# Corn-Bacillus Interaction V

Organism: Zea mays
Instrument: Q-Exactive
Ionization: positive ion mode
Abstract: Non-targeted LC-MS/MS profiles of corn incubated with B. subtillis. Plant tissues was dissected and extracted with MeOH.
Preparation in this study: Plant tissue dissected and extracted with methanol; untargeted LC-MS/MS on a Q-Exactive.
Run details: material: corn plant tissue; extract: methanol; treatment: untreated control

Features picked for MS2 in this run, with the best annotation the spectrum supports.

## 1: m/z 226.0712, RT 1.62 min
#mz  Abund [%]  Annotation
84.9597  8
95.0500  5  C6H7O+
110.0601  39  C6H8NO+
111.0442  10  C6H7O2+
138.0549  100  C7H8NO2+ loss of C3H4O3
139.0583  9
155.0594  5
162.0072  8
163.9427  8
165.0421  10
166.0498  56  C8H8NO3+ loss of C2H4O2
170.0811  47  C8H12NO3+ loss of C2O2
180.0655  32  C9H10NO3+ loss of CH2O2
181.9534  6
194.0449  15  C9H8NO4+ loss of CH4O
198.0759  7  C9H12NO4+ loss of CO
208.0604  10  C10H10NO4+ loss of H2O
226.0712  26  precursor
-> Likely formula C10H11NO5 ([M+H]+, ion C10H12NO5+).

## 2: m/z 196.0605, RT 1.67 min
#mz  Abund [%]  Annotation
95.0490  6  C6H7O+
113.9636  6
122.0600  14  C7H8NO+ loss of C2H2O3
123.0440  16  C7H7O2+ loss of C2H3NO2
137.0473  5
139.0628  16  C7H9NO2+•
140.0706  75  C7H10NO2+ loss of C2O2
150.0550  83  C8H8NO2+ loss of CH2O2
151.0586  9
168.0658  5  C8H10NO3+ loss of CO
178.0498  100  C9H8NO3+ loss of H2O
179.0536  13
196.0604  23  precursor
-> The ion is C9H10NO4+.

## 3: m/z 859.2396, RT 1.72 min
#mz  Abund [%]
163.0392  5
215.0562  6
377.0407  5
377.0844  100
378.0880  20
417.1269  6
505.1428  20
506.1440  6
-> Unknown.
